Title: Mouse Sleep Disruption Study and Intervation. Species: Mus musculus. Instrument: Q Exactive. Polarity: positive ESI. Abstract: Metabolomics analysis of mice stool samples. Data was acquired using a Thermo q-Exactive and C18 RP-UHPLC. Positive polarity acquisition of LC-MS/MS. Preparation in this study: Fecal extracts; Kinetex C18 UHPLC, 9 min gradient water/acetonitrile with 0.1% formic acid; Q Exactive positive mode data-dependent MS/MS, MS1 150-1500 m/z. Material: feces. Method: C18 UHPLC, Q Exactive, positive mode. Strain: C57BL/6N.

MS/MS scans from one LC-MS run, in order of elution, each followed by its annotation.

{"id": "F1", "precursor": 876.4095, "precursor_charge": "1+", "rt_seconds": 194, "peak_list": [[70.066, 14, "C4H8N+"], [72.081, 3], [86.097, 18, "C5H12N+"], [102.055, 4], [110.071, 3], [120.081, 100, "C8H10N+"], [121.085, 3], [177.055, 4, "C10H9O3+"], [185.975, 3], [196.136, 3], [207.113, 14, "C11H15N2O2+"], [233.165, 5, "C14H21N2O+"], [235.108, 5, "C12H15N2O3+"], [249.124, 15, "C13H17N2O3+"], [261.159, 4, "C15H21N2O2+"], [267.149, 4], [277.117, 17], [295.143, 3], [346.141, 12], [364.153, 3], [402.998, 3], [463.182, 4]]}
Assignment: Ion C44H58N7O12+, likely [M+H]+ of C44H57N7O12; structure open. Estimated probability 0.95.

{"id": "F2", "precursor": 606.3506, "precursor_charge": "1+", "rt_seconds": 195, "peak_list": [[72.081, 18, "C4H10N+"], [86.097, 15, "C5H12N+"], [120.081, 100, "C8H10N+"], [121.084, 9], [132.102, 2], [156.102, 2], [201.124, 74, "C9H17N2O3+"], [202.127, 6], [219.150, 25, "C13H19N2O+"], [220.153, 3], [229.119, 47, "C10H17N2O4+"], [230.122, 5], [231.171, 8, "C11H23N2O3+"], [247.144, 14, "C14H19N2O2+"], [331.165, 8, "C18H23N2O4+"], [332.169, 2], [376.187, 32, "C19H26N3O5+"], [377.190, 6], [378.240, 2], [475.256, 4, "C24H35N4O6+"]]}
Assignment: Ion C30H48N5O8+, likely [M+H]+ of C30H47N5O8; structure open. Class: Carboxylic acids and derivatives. Estimated probability 0.99.

{"id": "F3", "precursor": 423.2745, "precursor_charge": "1+", "rt_seconds": 195, "peak_list": [[81.070, 19, "C6H9+"], [93.070, 20, "C7H9+"], [95.086, 35, "C7H11+"], [107.086, 20, "C8H11+"], [109.101, 23, "C8H13+"], [119.086, 17, "C9H11+"], [121.101, 26, "C9H13+"], [145.102, 21, "C11H13+"], [147.117, 19, "C11H15+"], [211.148, 19, "C16H19+"], [227.143, 17, "C16H19O+"], [243.137, 25], [305.226, 45, "C23H29+"], [323.237, 59, "C23H31O+"], [333.221, 22, "C24H29O+ (loss of H10O5)"], [341.249, 37, "C23H33O2+ (loss of CH6O4)"], [351.233, 100, "C24H31O2+ (loss of H8O4)"], [352.237, 31], [369.243, 99, "C24H33O3+ (loss of 3 H2O)"], [370.246, 27], [387.253, 39, "C24H35O4+ (loss of 2 H2O)"], [405.264, 23, "C24H37O5+ (loss of H2O)"]]}
Assignment: Formula only (level 4): ion C24H39O6+; adduct uncertain.

{"id": "F4", "precursor": 915.4977, "precursor_charge": "1+", "rt_seconds": 197, "peak_list": [[73.029, 35, "C3H5O2+"], [95.086, 47, "C7H11+"], [97.029, 38, "C5H5O2+"], [107.086, 23, "C8H11+"], [109.101, 45, "C8H13+"], [115.039, 23, "C5H7O3+"], [121.101, 25, "C9H13+"], [135.117, 27, "C10H15+"], [141.018, 98, "C6H5O4+"], [147.117, 22, "C11H15+"], [149.133, 34, "C11H17+"], [159.117, 20, "C12H15+"], [161.133, 30, "C12H17+"], [175.149, 24, "C13H19+"], [177.164, 21, "C13H21+"], [189.165, 26, "C14H21+"], [201.164, 35, "C15H21+"], [203.179, 22, "C15H23+"], [421.347, 100, "C30H45O+"], [422.351, 30], [439.358, 87, "C30H47O2+"], [440.361, 25]]}
Assignment: Composition C46H75O18+; not identified further. Estimated probability 0.99.

{"id": "F5", "precursor": 387.1073, "precursor_charge": "1+", "rt_seconds": 198, "peak_list": [[123.044, 20, "C7H7O2+"], [137.060, 45, "C8H9O2+"], [147.044, 20, "C9H7O2+"], [149.060, 28, "C9H9O2+"], [150.068, 27, "C9H10O2+•"], [153.055, 21, "C8H9O3+"], [173.060, 20, "C11H9O2+"], [193.050, 72, "C10H9O4+"], [201.055, 100, "C12H9O3+"], [219.065, 25, "C12H11O4+"], [233.060, 25, "C16H9O2+"], [237.092, 20, "C16H13O2+"], [245.044, 26, "C13H9O5+"], [265.086, 67, "C17H13O3+"], [292.072, 26, "C18H12O4+•"], [293.081, 62, "C18H13O4+ (loss of C2H6O4)"], [307.096, 74, "C19H15O4+ (loss of CH4O4)"], [323.091, 42, "C19H15O5+ (loss of CH2O2 + H2O)"], [325.107, 74, "C19H17O5+ (loss of CH2O3)"], [326.078, 22, "C18H14O6+•"], [351.087, 82, "C20H15O6+ (loss of 2 H2O)"], [352.089, 19]]}
Assignment: Best formula C20H18O8 as [M+H]+; not identified further.

{"id": "F6", "precursor": 227.1282, "precursor_charge": "1+", "rt_seconds": 202, "peak_list": [[55.055, 6, "C4H7+"], [67.055, 7, "C5H7+"], [79.055, 9, "C6H7+"], [81.070, 13, "C6H9+"], [83.086, 9, "C6H11+"], [84.960, 7], [93.070, 16, "C7H9+"], [95.086, 25, "C7H11+"], [99.081, 6, "C6H11O+"], [107.050, 6, "C7H7O+"], [107.086, 16, "C8H11+"], [109.101, 9, "C8H13+"], [119.086, 7, "C9H11+"], [121.101, 14, "C9H13+"], [135.117, 61, "C10H15+ (loss of C2H4O4)"], [145.101, 28, "C11H13+ (loss of CH6O4)"], [163.112, 78, "C11H15O+ (loss of CH2O2 + H2O)"], [164.115, 13], [181.122, 17, "C11H17O2+ (loss of CH2O2)"], [196.151, 10], [209.118, 7, "C12H17O3+ (loss of H2O)"], [227.128, 100, "C12H19O4+ (precursor)"]]}
Assignment: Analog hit: Dodecanedioic acid | O=C(O)CCCCCCCCCCC(=O)O | [M+H]+ | delta -4.0313 | -H4. That gives C12H18O4 ([M+H]+). Treat the relationship as a lead only.

{"id": "F7", "precursor": 720.4188, "precursor_charge": "1+", "rt_seconds": 208, "peak_list": [[70.065, 4], [72.081, 8], [73.029, 11, "C3H5O2+"], [85.029, 12, "C4H5O2+"], [86.096, 15], [91.039, 5, "C3H7O3+"], [97.029, 17, "C5H5O2+"], [115.040, 7, "C5H7O3+"], [120.081, 4], [127.039, 8, "C6H7O3+"], [133.050, 8, "C5H9O4+"], [145.050, 9, "C6H9O4+"], [159.117, 13, "C12H15+"], [161.133, 7, "C12H17+"], [163.060, 15, "C6H11O5+"], [180.102, 4], [337.253, 11, "C24H33O+"], [355.264, 100, "C24H35O2+"], [356.268, 29], [373.274, 82, "C24H37O3+"], [374.277, 21], [391.286, 15, "C24H39O4+"]]}
Assignment: Ion C35H62NO14+, likely [M+NH4]+ of C35H58O14; structure open. Class: Steroids and steroid derivatives. Estimated probability 0.97.

{"id": "F8", "precursor": 238.1783, "precursor_charge": "1+", "rt_seconds": 209, "peak_list": [[59.050, 11, "C3H7O+"], [67.055, 6, "C5H7+"], [69.070, 6, "C5H9+"], [81.070, 6, "C6H9+"], [87.044, 6, "C4H7O2+"], [89.060, 85], [93.070, 6, "C7H9+"], [95.086, 15, "C7H11+"], [105.034, 15], [107.050, 5], [109.101, 6, "C8H13+"], [110.072, 6], [119.086, 6, "C9H11+"], [123.080, 21, "C8H11O+"], [133.086, 29], [137.096, 13, "C9H13O+"], [159.117, 5], [161.132, 5, "C12H17+ (loss of H8NNaO2)"], [163.076, 17], [177.128, 5], [179.107, 18], [238.178, 100, "C12H25NNaO2+ (precursor)"]]}
Assignment: Composition C12H25NNaO2+; not identified further. This ion alone may not settle the call. Estimated probability 0.94.

{"id": "F9", "precursor": 800.4788, "precursor_charge": "1+", "rt_seconds": 211, "peak_list": [[70.066, 19], [73.029, 23, "C3H5O2+"], [86.097, 25], [95.086, 33, "C7H11+"], [107.086, 19, "C8H11+"], [109.101, 31, "C8H13+"], [121.101, 17, "C9H13+"], [133.101, 18, "C10H13+"], [135.117, 21, "C10H15+"], [141.018, 100, "C6H5O4+"], [149.133, 24, "C11H17+"], [159.117, 17, "C12H15+"], [177.164, 17, "C13H21+"], [187.148, 18, "C14H19+"], [189.164, 24, "C14H21+"], [201.164, 30, "C15H21+"], [203.180, 25, "C15H23+"], [215.180, 25, "C16H23+"], [245.190, 22, "C17H25O+"], [421.348, 71, "C30H45O+"], [422.349, 16], [439.356, 53, "C30H47O2+"]]}
Assignment: Composition C41H70NO14+; not identified further. Estimated probability 1.00.

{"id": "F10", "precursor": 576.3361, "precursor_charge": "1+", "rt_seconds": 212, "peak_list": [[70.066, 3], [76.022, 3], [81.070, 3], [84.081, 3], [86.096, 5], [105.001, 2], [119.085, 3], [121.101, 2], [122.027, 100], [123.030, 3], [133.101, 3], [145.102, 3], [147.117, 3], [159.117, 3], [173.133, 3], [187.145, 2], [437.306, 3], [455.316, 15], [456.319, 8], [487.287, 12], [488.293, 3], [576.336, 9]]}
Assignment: Unassigned.

{"id": "F11", "precursor": 489.3218, "precursor_charge": "1+", "rt_seconds": 215, "peak_list": [[81.070, 21], [93.070, 18, "C7H9+"], [95.086, 37, "C7H11+"], [105.070, 25, "C8H9+"], [107.086, 32], [109.101, 19, "C8H13+"], [119.086, 41, "C9H11+"], [121.101, 21, "C9H13+"], [131.086, 27, "C10H11+"], [133.101, 43, "C10H13+"], [145.101, 37, "C11H13+"], [147.117, 18, "C11H15+"], [157.101, 27, "C12H13+"], [159.117, 66, "C12H15+"], [161.133, 100, "C12H17+"], [171.117, 26, "C13H15+"], [173.133, 61, "C13H17+"], [175.148, 25, "C13H19+"], [185.133, 29, "C14H17+"], [187.148, 36, "C14H19+"], [189.128, 27, "C13H17O+"], [453.301, 19, "C29H41O4+ (loss of 2 H2O)"]]}
Assignment: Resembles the [M+H-H2O]+ spectrum of Arjungenin (CC1(C)CCC2(C(=O)O)CCC3(C)C(=CCC4C5(C)CC(O)C(O)C(C)(CO)C5CCC43C)C2C1O, m/z 487.3418); the precursor differs by +O -CH2. That gives C29H45O6+. Treat the relationship as a lead only.

{"id": "F12", "precursor": 740.5295, "precursor_charge": "1+", "rt_seconds": 216, "peak_list": [[70.066, 24, "C4H8N+"], [72.081, 54, "C4H10N+"], [86.097, 91, "C5H12N+"], [110.071, 8, "C5H8N3+"], [120.081, 30, "C8H10N+"], [121.084, 7], [157.134, 46, "C8H17N2O+"], [177.056, 8], [185.129, 95, "C9H17N2O2+"], [185.165, 35, "C10H21N2O+"], [213.159, 45, "C11H21N2O2+"], [239.176, 11, "C13H23N2O2+"], [284.197, 100, "C14H26N3O3+"], [285.201, 8], [298.212, 9, "C15H28N3O3+"], [326.245, 10, "C17H32N3O3+"], [369.283, 6, "C14H37N6O5+"], [397.281, 41], [418.996, 7], [482.370, 10], [511.366, 7, "C29H51O7+"], [537.193, 7]]}
Assignment: Ion C37H70N7O8+, likely [M+H]+ of C37H69N7O8; structure open. Class: Carboxylic acids and derivatives. Estimated probability 0.96.

{"id": "F13", "precursor": 517.3275, "precursor_charge": "1+", "rt_seconds": 222, "peak_list": [[81.070, 13, "C6H9+"], [95.086, 16, "C7H11+"], [130.065, 12, "C9H8N+"], [140.068, 17], [144.081, 87, "C10H10N+"], [159.117, 11, "C12H15+"], [175.148, 26, "C13H19+"], [180.081, 11, "C13H10N+"], [202.087, 11, "C12H12NO2+"], [221.154, 55, "C14H21O2+"], [226.160, 17, "C16H20N+"], [244.169, 48, "C16H22NO+"], [268.171, 11, "C18H22NO+"], [298.180, 28, "C19H24NO2+"], [310.180, 100, "C20H24NO2+"], [311.183, 21], [316.191, 51, "C19H26NO3+"], [327.208, 31, "C20H27N2O2+"], [382.202, 13], [464.281, 13, "C29H38NO4+ (loss of 2 H2O + NH3)"], [481.307, 18, "C29H41N2O4+ (loss of 2 H2O)"], [499.316, 24, "C29H43N2O5+ (loss of H2O)"]]}
Assignment: Best formula C29H44N2O6 as [M+H]+; not identified further.

{"id": "F14", "precursor": 521.3464, "precursor_charge": "1+", "rt_seconds": 223, "peak_list": [[81.070, 43, "C6H9+"], [95.086, 81, "C7H11+"], [105.070, 39, "C8H9+"], [107.086, 52, "C8H11+"], [109.101, 38, "C8H13+"], [119.085, 62, "C9H11+"], [121.101, 56, "C9H13+"], [133.101, 63, "C10H13+"], [135.117, 36, "C10H15+"], [145.101, 69, "C11H13+"], [147.117, 45, "C11H15+"], [149.133, 39, "C11H17+"], [157.102, 41, "C12H13+"], [159.117, 75, "C12H15+"], [161.133, 53, "C12H17+"], [173.133, 86, "C13H17+"], [175.148, 100, "C13H19+"], [187.148, 64, "C14H19+"], [201.164, 45, "C15H21+"], [221.154, 55, "C14H21O2+"], [229.159, 40, "C16H21O+"], [411.288, 43, "C27H39O3+"]]}
Assignment: Ion C30H49O7+, likely [M+H]+ of C30H48O7; structure open. Estimated probability 0.98.

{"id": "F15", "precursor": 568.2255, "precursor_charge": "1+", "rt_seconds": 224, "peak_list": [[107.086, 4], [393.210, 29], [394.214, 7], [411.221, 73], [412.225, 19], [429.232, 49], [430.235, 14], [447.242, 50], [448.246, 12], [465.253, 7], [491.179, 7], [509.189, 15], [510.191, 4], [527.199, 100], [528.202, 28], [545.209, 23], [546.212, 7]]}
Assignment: Not annotated.

{"id": "F16", "precursor": 226.1805, "precursor_charge": "1+", "rt_seconds": 224, "peak_list": [[55.055, 8, "C4H7+"], [57.070, 8, "C4H9+"], [67.055, 11, "C5H7+"], [69.070, 14, "C5H9+"], [81.070, 27, "C6H9+"], [83.086, 26, "C6H11+"], [93.070, 11, "C7H9+"], [95.086, 25, "C7H11+"], [97.065, 8, "C6H9O+"], [97.101, 19, "C7H13+"], [107.086, 20, "C8H11+"], [111.081, 8, "C7H11O+"], [121.101, 19, "C9H13+"], [135.117, 7, "C10H15+ (loss of C3H9NO2)"], [163.148, 31, "C12H19+ (loss of CH5NO2)"], [173.133, 9], [180.175, 73, "C12H22N+ (loss of CH2O2)"], [181.159, 12, "C12H21O+ (loss of CH3NO)"], [181.178, 10], [198.185, 10], [208.170, 12], [226.181, 100, "C13H24NO2+ (precursor)"]]}
Assignment: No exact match. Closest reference: FA 13:1;O2 ([M+H-H2O]+ 227.1642), shifted by -0.9840 (+HN -O). That gives C13H24NO2+. Most simply O replaced by NH (such as acid to amide), position undetermined. The link is tentative.

{"id": "F17", "precursor": 452.3372, "precursor_charge": "1+", "rt_seconds": 241, "peak_list": [[81.070, 23, "C6H9+"], [93.070, 17, "C7H9+"], [95.086, 30, "C7H11+"], [107.086, 30, "C8H11+"], [109.101, 20, "C8H13+"], [119.086, 28, "C9H11+"], [121.101, 27, "C9H13+"], [133.101, 29, "C10H13+"], [145.101, 41, "C11H13+"], [147.117, 17, "C11H15+"], [159.117, 38, "C12H15+"], [161.133, 22, "C12H17+"], [173.133, 40, "C13H17+"], [175.148, 45, "C13H19+"], [187.148, 100, "C14H19+"], [191.143, 15, "C13H19O+"], [199.148, 18, "C15H19+"], [201.164, 26, "C15H21+"], [353.248, 20, "C24H33O2+ (loss of C2H13NO3)"], [389.272, 18], [407.293, 22], [452.332, 17, "C26H46NO5+ (precursor)"]]}
Assignment: Composition C26H46NO5+; not identified further. Estimated probability 0.99.

{"id": "F18", "precursor": 813.5530, "precursor_charge": "1+", "rt_seconds": 242, "peak_list": [[109.101, 5, "C8H13+"], [173.118, 7, "C9H17O3+"], [189.112, 10, "C9H17O4+"], [213.164, 6, "C16H21+"], [227.143, 5, "C16H19O+"], [243.138, 23, "C16H19O2+"], [245.153, 10, "C16H21O2+"], [271.169, 11, "C18H23O2+"], [307.242, 23, "C23H31+"], [308.245, 5], [317.227, 7, "C24H29+"], [325.251, 7, "C23H33O+"], [335.237, 26, "C24H31O+"], [336.239, 6], [353.248, 100, "C24H33O2+"], [354.251, 22], [371.258, 60, "C24H35O3+"], [372.261, 13], [389.269, 58, "C24H37O4+"], [390.272, 14], [407.280, 24, "C24H39O5+"], [408.283, 8]]}
Assignment: Composition C48H77O10+; not identified further. Class: Steroids and steroid derivatives. Estimated probability 1.00.

{"id": "F19", "precursor": 335.2370, "precursor_charge": "1+", "rt_seconds": 242, "peak_list": [[67.055, 20, "C5H7+"], [81.070, 30, "C6H9+"], [82.074, 14], [95.086, 34, "C7H11+"], [96.089, 10], [109.102, 12, "C8H13+"], [119.086, 11, "C9H11+"], [123.117, 13, "C9H15+"], [142.027, 28], [183.118, 11, "C14H15+"], [209.133, 100, "C16H17+"], [210.136, 19], [225.164, 10, "C17H21+"], [227.144, 86, "C16H19O+"], [228.147, 16], [235.149, 17, "C18H19+"], [253.159, 26, "C18H21O+ (loss of C6H10)"], [262.224, 10], [280.235, 53], [317.227, 58, "C24H29+ (loss of H2O)"], [318.232, 19], [335.237, 82, "C24H31O+ (precursor)"]]}
Assignment: Tentative composition C24H31O+. May be an in-source fragment. Estimated probability 0.53.

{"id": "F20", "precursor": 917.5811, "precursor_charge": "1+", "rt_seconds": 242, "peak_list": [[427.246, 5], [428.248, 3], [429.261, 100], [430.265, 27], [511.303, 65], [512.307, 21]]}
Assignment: Unassigned.

{"id": "F21", "precursor": 666.3896, "precursor_charge": "1+", "rt_seconds": 244, "peak_list": [[81.070, 27, "C6H9+"], [95.086, 52, "C7H11+"], [105.070, 26, "C8H9+"], [107.086, 39, "C8H11+"], [109.101, 28, "C8H13+"], [119.086, 46, "C9H11+"], [133.101, 28, "C10H13+"], [135.117, 35, "C10H15+"], [140.068, 37], [145.101, 30, "C11H13+"], [147.117, 28, "C11H15+"], [149.096, 91, "C10H13O+"], [149.133, 41, "C11H17+"], [159.117, 30, "C12H15+"], [161.133, 31, "C12H17+"], [173.132, 49, "C13H17+"], [175.148, 100, "C13H19+"], [177.055, 47, "C10H9O3+"], [187.148, 49, "C14H19+"], [193.159, 49, "C13H21O+"], [201.164, 28, "C15H21+"], [437.303, 26]]}
Assignment: Ion C35H56NO11+, likely [M+NH4]+ of C35H52O11; structure open. Estimated probability 0.92.

{"id": "F22", "precursor": 506.3482, "precursor_charge": "1+", "rt_seconds": 244, "peak_list": [[81.070, 56, "C6H9+"], [93.070, 40, "C7H9+"], [95.086, 75, "C7H11+"], [105.070, 40, "C8H9+"], [107.086, 49, "C8H11+"], [109.101, 56, "C8H13+"], [119.086, 34, "C9H11+"], [121.101, 40, "C9H13+"], [133.102, 65, "C10H13+"], [135.117, 36, "C10H15+"], [145.101, 60, "C11H13+"], [147.117, 51, "C11H15+"], [149.133, 34, "C11H17+"], [159.117, 79, "C12H15+"], [161.133, 49, "C12H17+"], [173.133, 68, "C13H17+"], [175.148, 52, "C13H19+"], [187.148, 36, "C14H19+"], [191.143, 50, "C13H19O+"], [217.159, 32, "C15H21O+"], [355.263, 100, "C24H35O2+"], [373.276, 46]]}
Assignment: Composition C29H48NO6+; not identified further. Estimated probability 0.94.

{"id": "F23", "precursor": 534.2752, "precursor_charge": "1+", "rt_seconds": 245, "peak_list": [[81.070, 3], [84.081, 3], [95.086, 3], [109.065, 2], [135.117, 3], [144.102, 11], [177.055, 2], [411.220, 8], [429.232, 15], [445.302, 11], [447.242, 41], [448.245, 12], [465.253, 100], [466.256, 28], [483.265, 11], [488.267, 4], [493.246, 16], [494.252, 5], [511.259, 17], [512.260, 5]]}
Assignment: Unassigned.

{"id": "F24", "precursor": 439.3210, "precursor_charge": "1+", "rt_seconds": 245, "peak_list": [[81.070, 88, "C6H9+"], [95.086, 100, "C7H11+"], [105.070, 48, "C8H9+"], [107.086, 84, "C8H11+"], [109.101, 74, "C8H13+"], [119.086, 98, "C9H11+"], [121.101, 72, "C9H13+"], [133.101, 73, "C10H13+"], [135.116, 46, "C10H15+"], [145.101, 54, "C11H13+"], [147.117, 78, "C11H15+"], [149.133, 43, "C11H17+"], [159.117, 68, "C12H15+"], [161.133, 83, "C12H17+"], [173.133, 69, "C13H17+"], [175.148, 48, "C13H19+"], [187.148, 74, "C14H19+"], [189.164, 41, "C14H21+"], [201.164, 61, "C15H21+"], [215.179, 44, "C16H23+"], [245.190, 61, "C17H25O+"], [439.317, 43, "C29H43O3+ (precursor)"]]}
Assignment: Composition C29H43O3+; not identified further. Estimated probability 0.99.

{"id": "F25", "precursor": 344.1893, "precursor_charge": "1+", "rt_seconds": 251, "peak_list": [[57.070, 15, "C4H9+"], [71.086, 20, "C5H11+"], [81.070, 22, "C6H9+"], [85.101, 13, "C6H13+"], [88.039, 21, "C3H6NO2+"], [89.060, 13], [95.086, 29, "C7H11+"], [105.034, 14, "C7H5O+"], [139.021, 13, "C7H7OS+"], [155.143, 44, "C10H19O+"], [163.076, 22, "C10H11O2+"], [222.185, 100, "C14H24NO+"], [223.169, 32, "C14H23O2+"], [223.189, 14], [226.217, 33, "C14H28NO+"], [239.147, 90, "C14H23OS+"], [240.150, 18], [240.196, 30, "C14H26NO2+"], [258.152, 15, "C13H24NO2S+ (loss of C4H6O2)"], [280.173, 22, "C16H26NOS+ (loss of CH2O2 + H2O)"], [326.178, 15, "C17H28NO3S+ (loss of H2O)"], [344.189, 79, "C17H30NO4S+ (precursor)"]]}
Assignment: Composition C17H30NO4S+; not identified further. Class: Carboxylic acids and derivatives. Estimated probability 0.98.
